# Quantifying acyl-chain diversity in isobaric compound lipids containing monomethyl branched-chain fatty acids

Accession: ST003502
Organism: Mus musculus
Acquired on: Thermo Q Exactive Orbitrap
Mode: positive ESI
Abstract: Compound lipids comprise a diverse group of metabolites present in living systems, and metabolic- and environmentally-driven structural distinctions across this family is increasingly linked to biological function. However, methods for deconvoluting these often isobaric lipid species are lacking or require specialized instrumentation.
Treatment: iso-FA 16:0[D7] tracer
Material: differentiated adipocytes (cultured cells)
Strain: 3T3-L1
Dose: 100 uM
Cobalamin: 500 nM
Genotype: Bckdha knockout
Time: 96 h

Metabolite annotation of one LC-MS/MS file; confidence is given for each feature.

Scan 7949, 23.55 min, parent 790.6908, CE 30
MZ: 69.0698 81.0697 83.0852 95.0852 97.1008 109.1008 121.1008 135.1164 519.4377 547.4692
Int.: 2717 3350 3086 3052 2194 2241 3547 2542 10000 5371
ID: Lipid: TG 46:3 (C49H88O6, [M+NH4]+).
Annotated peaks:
69.0698 = C5H9+
81.0697 = C6H9+
83.0852 = C6H11+
95.0852 = C7H11+
97.1008 = C7H13+
109.1008 = C8H13+
121.1008 = C9H13+
135.1164 = C10H15+
519.4377 = C33H59O4+
547.4692 = C35H63O4+

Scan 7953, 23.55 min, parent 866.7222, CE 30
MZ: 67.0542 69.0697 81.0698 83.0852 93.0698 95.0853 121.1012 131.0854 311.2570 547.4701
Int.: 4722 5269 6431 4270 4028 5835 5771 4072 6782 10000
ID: triacylglycerol; TG 52:7; C55H92O6; [M+NH4]+. Sum composition; the individual chains are not resolved.
Annotated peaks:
67.0542 = C5H7+
69.0697 = C5H9+
81.0698 = C6H9+
83.0852 = C6H11+
93.0698 = C7H9+
95.0853 = C7H11+
121.1012 = C9H13+
131.0854 = C10H11+
311.2570 = C19H35O3+
547.4701 = C35H63O4+

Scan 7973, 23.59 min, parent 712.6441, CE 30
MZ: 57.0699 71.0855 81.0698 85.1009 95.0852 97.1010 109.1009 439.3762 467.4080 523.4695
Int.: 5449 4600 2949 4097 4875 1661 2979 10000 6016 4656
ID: Level 3: TG 40:0 | C43H82O6 | [M+NH4]+.
Annotated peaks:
57.0699 = C4H9+
71.0855 = C5H11+
81.0698 = C6H9+
85.1009 = C6H13+
95.0852 = C7H11+
97.1010 = C7H13+
109.1009 = C8H13+
439.3762 = C27H51O4+
467.4080 = C29H55O4+
523.4695 = C33H63O4+

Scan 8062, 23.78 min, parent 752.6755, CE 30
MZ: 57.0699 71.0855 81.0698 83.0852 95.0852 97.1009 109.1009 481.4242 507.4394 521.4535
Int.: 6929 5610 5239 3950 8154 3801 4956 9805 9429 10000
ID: Lipid: TG 43:1 (C46H86O6, [M+NH4]+).
Annotated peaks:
57.0699 = C4H9+
71.0855 = C5H11+
81.0698 = C6H9+
83.0852 = C6H11+
95.0852 = C7H11+
97.1009 = C7H13+
109.1009 = C8H13+
481.4242 = C30H57O4+
507.4394 = C32H59O4+
521.4535 = C33H61O4+

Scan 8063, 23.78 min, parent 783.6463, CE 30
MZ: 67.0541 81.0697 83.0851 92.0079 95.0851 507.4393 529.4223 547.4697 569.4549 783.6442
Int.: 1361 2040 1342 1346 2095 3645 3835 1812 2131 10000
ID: Likely formula C48H88O6 ([M+Na]+, ion C48H88NaO6+). Class: Glycerolipids.
Annotated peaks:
67.0541 = C5H7+
81.0697 = C6H9+
83.0851 = C6H11+
95.0851 = C7H11+
507.4393 = C32H59O4+
783.6442 = C48H88NaO6+ precursor

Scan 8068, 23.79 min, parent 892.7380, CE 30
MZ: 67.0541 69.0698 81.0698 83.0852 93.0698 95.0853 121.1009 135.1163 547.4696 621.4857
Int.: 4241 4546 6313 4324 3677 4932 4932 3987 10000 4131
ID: triacylglycerol; TG 54:8; C57H94O6; [M+NH4]+.
Annotated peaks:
67.0541 = C5H7+
69.0698 = C5H9+
81.0698 = C6H9+
83.0852 = C6H11+
93.0698 = C7H9+
95.0853 = C7H11+
121.1009 = C9H13+
135.1163 = C10H15+
547.4696 = C35H63O4+
621.4857 = C41H65O4+

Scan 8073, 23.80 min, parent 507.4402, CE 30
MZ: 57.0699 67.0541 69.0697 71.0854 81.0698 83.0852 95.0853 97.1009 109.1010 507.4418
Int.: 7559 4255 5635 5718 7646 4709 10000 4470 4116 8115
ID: The ion is C32H59O4+. May be an in-source fragment.
Annotated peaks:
57.0699 = C4H9+
67.0541 = C5H7+
69.0697 = C5H9+
71.0854 = C5H11+
81.0698 = C6H9+
83.0852 = C6H11+
95.0853 = C7H11+
97.1009 = C7H13+
109.1010 = C8H13+
507.4418 = C32H59O4+ precursor

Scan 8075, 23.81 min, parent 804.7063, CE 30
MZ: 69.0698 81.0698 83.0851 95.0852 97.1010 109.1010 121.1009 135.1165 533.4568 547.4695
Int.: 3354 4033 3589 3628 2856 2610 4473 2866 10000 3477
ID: Level 3: TG 47:3 | C50H90O6 | [M+NH4]+. Only the total of carbons and double bonds is known.
Annotated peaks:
69.0698 = C5H9+
81.0698 = C6H9+
83.0851 = C6H11+
95.0852 = C7H11+
97.1010 = C7H13+
109.1010 = C8H13+
121.1009 = C9H13+
135.1165 = C10H15+
533.4568 = C34H61O4+
547.4695 = C35H63O4+
